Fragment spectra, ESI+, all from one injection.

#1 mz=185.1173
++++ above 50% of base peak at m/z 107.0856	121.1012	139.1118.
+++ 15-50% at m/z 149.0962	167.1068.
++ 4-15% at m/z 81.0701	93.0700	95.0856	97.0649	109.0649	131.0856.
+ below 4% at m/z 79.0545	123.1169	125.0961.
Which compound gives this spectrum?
The ion is C10H17O3+. Estimated probability 1.00. RT 364 s.
Assigned peaks: 81.0701 = C6H9+ | 93.0700 = C7H9+ (C3H8O3 lost) | 95.0856 = C7H11+ (C3H6O3 lost) | 97.0649 = C6H9O+ (C4H8O2 lost) | 107.0856 = C8H11+ (C2H6O3 lost) | 109.0649 = C7H9O+ (C3H8O2 lost) | 121.1012 = C9H13+ (CH2O2 + H2O lost) | 131.0856 = C10H11+ (3 H2O lost) | 139.1118 = C9H15O+ (CH2O2 lost) | 149.0962 = C10H13O+ (2 H2O lost) | 167.1068 = C10H15O2+ (H2O lost)

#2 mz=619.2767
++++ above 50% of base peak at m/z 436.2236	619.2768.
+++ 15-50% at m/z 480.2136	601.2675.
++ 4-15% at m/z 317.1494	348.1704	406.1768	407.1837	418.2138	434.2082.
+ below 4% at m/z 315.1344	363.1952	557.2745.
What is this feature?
Likely formula C33H38N4O8 ([M+H]+, ion C33H39N4O8+). Estimated probability 0.92. RT 368 s.
Assigned peaks: 315.1344 = C17H19N2O4+ | 317.1494 = C17H21N2O4+ | 348.1704 = C21H22N3O2+ | 406.1768 = C23H24N3O4+ | 407.1837 = C23H25N3O4+• | 418.2138 = C25H28N3O3+ | 434.2082 = C25H28N3O4+ | 436.2236 = C25H30N3O4+ | 480.2136 = C26H30N3O6+ | 601.2675 = C33H37N4O7+ (H2O lost) | 619.2768 = C33H39N4O8+ precursor

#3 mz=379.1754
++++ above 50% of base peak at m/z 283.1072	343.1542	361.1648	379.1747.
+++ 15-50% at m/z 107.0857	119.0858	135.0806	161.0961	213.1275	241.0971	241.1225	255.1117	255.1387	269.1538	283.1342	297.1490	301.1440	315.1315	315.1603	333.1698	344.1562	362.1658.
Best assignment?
The ion is C20H27O7+. Estimated probability 0.99. RT 376 s.
Assigned peaks: 107.0857 = C8H11+ | 119.0858 = C9H11+ | 135.0806 = C9H11O+ | 161.0961 = C11H13O+ | 213.1275 = C15H17O+ | 241.1225 = C16H17O2+ | 255.1387 = C17H19O2+ | 269.1538 = C18H21O2+ | 283.1342 = C18H19O3+ (C2H8O4 lost) | 297.1490 = C19H21O3+ (CH6O4 lost) | 301.1440 = C18H21O4+ (C2H6O3 lost) | 315.1603 = C19H23O4+ (CH2O2 + H2O lost) | 333.1698 = C19H25O5+ (CH2O2 lost) | 343.1542 = C20H23O5+ (2 H2O lost) | 361.1648 = C20H25O6+ (H2O lost) | 379.1747 = C20H27O7+ precursor

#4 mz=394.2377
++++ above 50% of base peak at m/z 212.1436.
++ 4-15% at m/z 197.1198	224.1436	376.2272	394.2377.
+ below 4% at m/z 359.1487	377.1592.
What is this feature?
The ion is C25H32NO3+. Estimated probability 0.98. RT 400 s.
Assigned peaks: 197.1198 = C14H15N+• | 212.1436 = C15H18N+ | 224.1436 = C16H18N+ | 376.2272 = C25H30NO2+ (H2O lost) | 394.2377 = C25H32NO3+ precursor

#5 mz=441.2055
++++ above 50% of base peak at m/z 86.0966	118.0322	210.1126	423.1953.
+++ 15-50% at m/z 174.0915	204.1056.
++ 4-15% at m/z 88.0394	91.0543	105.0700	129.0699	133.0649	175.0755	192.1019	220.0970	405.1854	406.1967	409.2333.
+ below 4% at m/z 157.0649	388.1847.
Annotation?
The ion is C21H33N2O6S+. Estimated probability 0.98. RT 405 s.
Assigned peaks: 86.0966 = C5H12N+ | 88.0394 = C3H6NO2+ | 91.0543 = C7H7+ | 105.0700 = C8H9+ | 118.0322 = C4H8NOS+ | 129.0699 = C10H9+ | 133.0649 = C9H9O+ | 174.0915 = C11H12NO+ | 175.0755 = C11H11O2+ | 192.1019 = C11H14NO2+ | 204.1056 = C9H18NO2S+ | 210.1126 = C11H16NO3+ | 220.0970 = C12H14NO3+ | 405.1854 = C21H29N2O4S+ (2 H2O lost) | 409.2333 = C21H33N2O6+ (S lost) | 423.1953 = C21H31N2O5S+ (H2O lost)

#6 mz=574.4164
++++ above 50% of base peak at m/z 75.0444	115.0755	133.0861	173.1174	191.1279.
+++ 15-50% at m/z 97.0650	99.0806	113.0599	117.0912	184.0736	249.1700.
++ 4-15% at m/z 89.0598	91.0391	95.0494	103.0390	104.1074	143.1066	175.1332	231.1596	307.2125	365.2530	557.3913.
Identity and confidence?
Likely formula C27H56O11 ([M+NH4]+, ion C27H60NO11+). Estimated probability 0.94. RT 414 s.
Assigned peaks: 75.0444 = C3H7O2+ | 89.0598 = C4H9O2+ | 91.0391 = C3H7O3+ | 95.0494 = C6H7O+ | 97.0650 = C6H9O+ | 99.0806 = C6H11O+ | 103.0390 = C4H7O3+ | 113.0599 = C6H9O2+ | 115.0755 = C6H11O2+ | 117.0912 = C6H13O2+ | 133.0861 = C6H13O3+ | 143.1066 = C8H15O2+ | 173.1174 = C9H17O3+ | 175.1332 = C9H19O3+ | 184.0736 = C9H12O4+• | 191.1279 = C9H19O4+ | 231.1596 = C12H23O4+ | 249.1700 = C12H25O5+ | 307.2125 = C15H31O6+ | 557.3913 = C27H57O11+ (NH3 lost)

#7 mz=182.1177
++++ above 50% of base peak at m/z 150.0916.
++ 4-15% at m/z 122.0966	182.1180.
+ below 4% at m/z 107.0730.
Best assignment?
Likely formula C10H15NO2 ([M+H]+, ion C10H16NO2+). Estimated probability 0.93. RT 416 s.
Assigned peaks: 122.0966 = C8H12N+ (C2H4O2 lost) | 150.0916 = C9H12NO+ (CH4O lost) | 182.1180 = C10H16NO2+ precursor

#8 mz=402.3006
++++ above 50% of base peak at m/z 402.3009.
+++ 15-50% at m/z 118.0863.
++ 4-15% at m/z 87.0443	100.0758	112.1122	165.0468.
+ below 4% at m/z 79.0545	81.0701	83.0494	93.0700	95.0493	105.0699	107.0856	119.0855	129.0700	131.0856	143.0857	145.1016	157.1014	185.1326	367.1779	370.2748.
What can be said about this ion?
The ion is C25H40NO3+. Estimated probability 1.00. RT 438 s.
Assigned peaks: 79.0545 = C6H7+ | 81.0701 = C6H9+ | 83.0494 = C5H7O+ | 87.0443 = C4H7O2+ | 93.0700 = C7H9+ | 95.0493 = C6H7O+ | 100.0758 = C5H10NO+ | 105.0699 = C8H9+ | 107.0856 = C8H11+ | 112.1122 = C7H14N+ | 118.0863 = C5H12NO2+ | 119.0855 = C9H11+ | 129.0700 = C10H9+ | 131.0856 = C10H11+ | 143.0857 = C11H11+ | 157.1014 = C12H13+ | 185.1326 = C14H17+ | 370.2748 = C24H36NO2+ (CH4O lost) | 402.3009 = C25H40NO3+ precursor

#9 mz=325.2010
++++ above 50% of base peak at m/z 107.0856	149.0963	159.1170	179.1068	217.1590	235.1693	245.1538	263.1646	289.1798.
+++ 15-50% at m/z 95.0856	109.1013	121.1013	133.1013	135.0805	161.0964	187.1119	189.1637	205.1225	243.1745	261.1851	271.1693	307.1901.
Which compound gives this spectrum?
Level 3: related to the [M+H]+ ion of Verrucarol, CC1=CC2OC3CC(O)C(C)(C2(CO)CC1)C31CO1, with +C3H6O (+58.0419 Da). That gives C18H28O5 ([M+H]+). The scaffold is a hypothesis. RT 474 s.
Assigned peaks: 95.0856 = C7H11+ | 107.0856 = C8H11+ | 109.1013 = C8H13+ | 121.1013 = C9H13+ | 133.1013 = C10H13+ | 135.0805 = C9H11O+ | 149.0963 = C10H13O+ | 159.1170 = C12H15+ | 161.0964 = C11H13O+ | 179.1068 = C11H15O2+ | 205.1225 = C13H17O2+ | 217.1590 = C15H21O+ | 235.1693 = C15H23O2+ (C3H6O3 lost) | 243.1745 = C17H23O+ (CH6O4 lost) | 245.1538 = C16H21O2+ (C2H8O3 lost) | 261.1851 = C17H25O2+ (CH2O2 + H2O lost) | 271.1693 = C18H23O2+ (3 H2O lost) | 289.1798 = C18H25O3+ (2 H2O lost) | 307.1901 = C18H27O4+ (H2O lost)

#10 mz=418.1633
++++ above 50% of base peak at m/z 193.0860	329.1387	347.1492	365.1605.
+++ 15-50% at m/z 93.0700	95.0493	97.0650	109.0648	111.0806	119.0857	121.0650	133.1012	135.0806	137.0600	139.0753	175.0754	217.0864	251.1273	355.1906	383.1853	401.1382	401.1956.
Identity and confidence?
The ion is C19H29ClNO7+. Estimated probability 0.91. RT 481 s.
Assigned peaks: 93.0700 = C7H9+ | 95.0493 = C6H7O+ | 97.0650 = C6H9O+ | 109.0648 = C7H9O+ | 111.0806 = C7H11O+ | 119.0857 = C9H11+ | 121.0650 = C8H9O+ | 133.1012 = C10H13+ | 135.0806 = C9H11O+ | 137.0600 = C8H9O2+ | 139.0753 = C8H11O2+ | 175.0754 = C11H11O2+ | 193.0860 = C11H13O3+ | 217.0864 = C13H13O3+ | 251.1273 = C14H19O4+ | 329.1387 = C16H24ClNO4+• | 347.1492 = C16H26ClNO5+•

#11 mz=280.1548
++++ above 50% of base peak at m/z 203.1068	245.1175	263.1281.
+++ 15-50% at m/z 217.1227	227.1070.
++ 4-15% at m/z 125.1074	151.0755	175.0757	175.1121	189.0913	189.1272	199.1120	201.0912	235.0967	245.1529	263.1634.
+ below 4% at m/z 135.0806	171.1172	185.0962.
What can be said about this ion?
Likely formula C15H18O4 ([M+NH4]+, ion C15H22NO4+). Estimated probability 0.99. RT 482 s.
Assigned peaks: 151.0755 = C9H11O2+ | 175.0757 = C11H11O2+ | 175.1121 = C12H15O+ | 189.0913 = C12H13O2+ (C3H9NO2 lost) | 189.1272 = C13H17O+ (C2H5NO3 lost) | 199.1120 = C14H15O+ (CH7NO3 lost) | 201.0912 = C13H13O2+ (C2H9NO2 lost) | 203.1068 = C13H15O2+ (C2H7NO2 lost) | 217.1227 = C14H17O2+ (CH5NO2 lost) | 227.1070 = C15H15O2+ (2 H2O + NH3 lost) | 235.0967 = C13H15O4+ (C2H7N lost) | 245.1175 = C15H17O3+ (H2O + NH3 lost) | 263.1281 = C15H19O4+ (NH3 lost)

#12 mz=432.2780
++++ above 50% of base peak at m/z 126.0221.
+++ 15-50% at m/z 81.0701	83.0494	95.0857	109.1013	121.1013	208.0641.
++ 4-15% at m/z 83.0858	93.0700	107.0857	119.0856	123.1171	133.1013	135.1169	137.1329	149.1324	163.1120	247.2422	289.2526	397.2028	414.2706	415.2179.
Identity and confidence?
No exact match. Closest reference: FA 20:3 amide of taurine ([M+H]+ 414.2673), shifted by +18.0106 (+H2O). That gives C22H42NO5S+. The formula is firmer than the structure. RT 485 s.
Assigned peaks: 81.0701 = C6H9+ | 93.0700 = C7H9+ | 95.0857 = C7H11+ | 107.0857 = C8H11+ | 109.1013 = C8H13+ | 119.0856 = C9H11+ | 121.1013 = C9H13+ | 123.1171 = C9H15+ | 126.0221 = C2H8NO3S+ | 133.1013 = C10H13+ | 135.1169 = C10H15+ | 137.1329 = C10H17+ | 149.1324 = C11H17+ | 163.1120 = C11H15O+ | 208.0641 = C7H14NO4S+ | 289.2526 = C20H33O+

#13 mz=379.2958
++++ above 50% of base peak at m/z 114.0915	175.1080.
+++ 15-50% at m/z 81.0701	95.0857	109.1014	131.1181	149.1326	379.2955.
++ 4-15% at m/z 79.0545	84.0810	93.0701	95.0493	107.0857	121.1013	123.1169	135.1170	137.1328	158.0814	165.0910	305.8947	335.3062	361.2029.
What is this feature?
Likely formula C22H38N2O3 ([M+H]+, ion C22H39N2O3+). Estimated probability 0.91. RT 486 s.
Assigned peaks: 79.0545 = C6H7+ | 81.0701 = C6H9+ | 84.0810 = C5H10N+ | 93.0701 = C7H9+ | 95.0493 = C6H7O+ | 95.0857 = C7H11+ | 107.0857 = C8H11+ | 109.1014 = C8H13+ | 114.0915 = C6H12NO+ | 121.1013 = C9H13+ | 123.1169 = C9H15+ | 131.1181 = C6H15N2O+ | 135.1170 = C10H15+ | 137.1328 = C10H17+ | 149.1326 = C11H17+ | 158.0814 = C7H12NO3+ | 165.0910 = C10H13O2+ | 175.1080 = C7H15N2O3+ | 335.3062 = C21H39N2O+ (CO2 lost) | 379.2955 = C22H39N2O3+ precursor

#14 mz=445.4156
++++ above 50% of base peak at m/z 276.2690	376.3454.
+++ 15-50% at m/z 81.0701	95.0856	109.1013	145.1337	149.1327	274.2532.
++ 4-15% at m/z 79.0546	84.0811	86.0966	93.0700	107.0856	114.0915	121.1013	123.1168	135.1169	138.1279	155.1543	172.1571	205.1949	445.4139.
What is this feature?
The ion is C29H53N2O+. Estimated probability 0.97. RT 487 s.
Assigned peaks: 79.0546 = C6H7+ | 81.0701 = C6H9+ | 84.0811 = C5H10N+ | 86.0966 = C5H12N+ | 93.0700 = C7H9+ | 95.0856 = C7H11+ | 107.0856 = C8H11+ | 109.1013 = C8H13+ | 114.0915 = C6H12NO+ | 121.1013 = C9H13+ | 123.1168 = C9H15+ | 135.1169 = C10H15+ | 138.1279 = C9H16N+ | 145.1337 = C7H17N2O+ | 149.1327 = C11H17+ | 155.1543 = C9H19N2+ | 205.1949 = C15H25+ | 274.2532 = C19H32N+ | 276.2690 = C19H34N+ | 376.3454 = C24H44N2O+• | 445.4139 = C29H53N2O+ precursor

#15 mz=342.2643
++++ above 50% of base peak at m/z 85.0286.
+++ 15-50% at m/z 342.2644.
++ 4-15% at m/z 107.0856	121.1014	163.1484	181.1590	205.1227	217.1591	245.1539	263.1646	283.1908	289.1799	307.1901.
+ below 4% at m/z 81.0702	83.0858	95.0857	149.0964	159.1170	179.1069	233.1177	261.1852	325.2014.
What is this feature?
Lipid: CAR 12:1 (C19H35NO4, [M+H]+). RT 489 s.
Assigned peaks: 85.0286 = C4H5O2+ | 107.0856 = C8H11+ | 121.1014 = C9H13+ | 163.1484 = C12H19+ | 181.1590 = C12H21O+ | 283.1908 = C16H27O4+ (C3H9N lost) | 342.2644 = C19H36NO4+ precursor

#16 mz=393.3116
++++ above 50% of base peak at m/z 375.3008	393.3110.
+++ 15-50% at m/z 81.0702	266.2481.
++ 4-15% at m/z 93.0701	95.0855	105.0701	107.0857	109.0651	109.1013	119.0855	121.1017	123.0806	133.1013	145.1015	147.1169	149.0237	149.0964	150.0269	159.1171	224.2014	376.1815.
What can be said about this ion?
Ion formula probably C23H41N2O3+. Estimated probability 0.76. RT 502 s.
Chance of each structure for C23H40N2O3 [M+H]+: CC12CCC(O)CC1CCC1C2CCC2(C)C(CC=NOCCN)CCC12O, p=0.09 | CCC(CC=NOCCN)C1(C)CCC2C(CCC3CC(O)CCC32C)C1=O, p=0.07 | CC12CCC(O)CC1CCC1C2CCC2(C)C(C=NOCCCN)CCC12O, p=0.04 | something else, p=0.80
Assigned peaks: 81.0702 = C6H9+ | 93.0701 = C7H9+ | 95.0855 = C7H11+ | 105.0701 = C8H9+ | 107.0857 = C8H11+ | 109.0651 = C7H9O+ | 109.1013 = C8H13+ | 119.0855 = C9H11+ | 121.1017 = C9H13+ | 123.0806 = C8H11O+ | 133.1013 = C10H13+ | 147.1169 = C11H15+ | 149.0237 = C8H5O3+ | 149.0964 = C10H13O+ | 159.1171 = C12H15+ | 224.2014 = C14H26NO+ | 266.2481 = C17H32NO+ | 375.3008 = C23H39N2O2+ (H2O lost) | 393.3110 = C23H41N2O3+ precursor

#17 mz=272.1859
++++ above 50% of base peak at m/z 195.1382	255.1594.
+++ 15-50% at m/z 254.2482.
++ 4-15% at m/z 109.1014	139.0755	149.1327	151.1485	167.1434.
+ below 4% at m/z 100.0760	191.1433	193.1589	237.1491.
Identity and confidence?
The ion is C14H26NO4+. Estimated probability 1.00. RT 502 s.
Assigned peaks: 109.1014 = C8H13+ | 139.0755 = C8H11O2+ | 149.1327 = C11H17+ | 151.1485 = C11H19+ | 167.1434 = C11H19O+ | 195.1382 = C12H19O2+ (C2H7NO2 lost) | 255.1594 = C14H23O4+ (NH3 lost)

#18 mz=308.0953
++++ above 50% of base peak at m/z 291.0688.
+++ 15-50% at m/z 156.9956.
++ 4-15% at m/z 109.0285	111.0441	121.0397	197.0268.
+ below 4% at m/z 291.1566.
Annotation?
The ion is C15H18NO4S+. Estimated probability 0.98. RT 510 s.
Assigned peaks: 109.0285 = C6H5O2+ | 111.0441 = C6H7O2+ | 156.9956 = C6H5O3S+ | 197.0268 = C9H9O3S+ | 291.0688 = C15H15O4S+ (NH3 lost)

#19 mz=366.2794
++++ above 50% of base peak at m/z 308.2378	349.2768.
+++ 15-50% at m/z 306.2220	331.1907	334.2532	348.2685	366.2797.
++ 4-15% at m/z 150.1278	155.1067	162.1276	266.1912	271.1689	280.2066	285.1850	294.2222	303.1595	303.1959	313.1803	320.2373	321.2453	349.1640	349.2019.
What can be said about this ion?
Likely formula C25H35NO ([M+H]+, ion C25H36NO+). Estimated probability 0.90. RT 521 s.
Chance of each structure for C25H35NO [M+H]+: CC1=C2CC34CCC(C)C2(CC1)C3(C)CC#CCC1CCCC12C[N+]2([O-])C4 (in silico), p=0.13 | something else, p=0.87
Assigned peaks: 150.1278 = C10H16N+ | 162.1276 = C11H16N+ | 266.1912 = C19H24N+ | 280.2066 = C20H26N+ (C5H10O lost) | 294.2222 = C21H28N+ (C4H8O lost) | 306.2220 = C22H28N+ (C3H8O lost) | 308.2378 = C22H30N+ (C3H6O lost) | 320.2373 = C23H30N+ (C2H6O lost) | 321.2453 = C23H31N+• | 334.2532 = C24H32N+ (CH4O lost) | 348.2685 = C25H34N+ (H2O lost) | 349.2768 = C25H35N+• | 366.2797 = C25H36NO+ precursor

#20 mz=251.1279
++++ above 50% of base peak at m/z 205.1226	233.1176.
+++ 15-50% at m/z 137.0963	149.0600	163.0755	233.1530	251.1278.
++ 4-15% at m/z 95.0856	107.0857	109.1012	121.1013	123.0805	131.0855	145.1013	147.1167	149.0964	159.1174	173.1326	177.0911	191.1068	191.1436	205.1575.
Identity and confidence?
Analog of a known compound (CC(C(=O)O)=C1CCC2(C)CCC(=O)C(C)C2C1=O); mass difference -14.0157, -CH2. Likely C14H18O4, observed as [M+H]+. The scaffold is a hypothesis. RT 529 s.
Assigned peaks: 95.0856 = C7H11+ | 107.0857 = C8H11+ | 121.1013 = C9H13+ | 123.0805 = C8H11O+ | 131.0855 = C10H11+ | 137.0963 = C9H13O+ | 147.1167 = C11H15+ | 149.0964 = C10H13O+ | 159.1174 = C12H15+ (C2H4O4 lost) | 163.0755 = C10H11O2+ (C4H8O2 lost) | 173.1326 = C13H17+ (CH2O4 lost) | 177.0911 = C11H13O2+ (C3H6O2 lost) | 191.1068 = C12H15O2+ (C2H4O2 lost) | 205.1226 = C13H17O2+ (CH2O2 lost) | 233.1176 = C14H17O3+ (H2O lost) | 251.1278 = C14H19O4+ precursor

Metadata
Source given for the study: Ocean Environmental Samples
Mass spectrometer: Q Exactive
Run details: method: Q Exactive
Title: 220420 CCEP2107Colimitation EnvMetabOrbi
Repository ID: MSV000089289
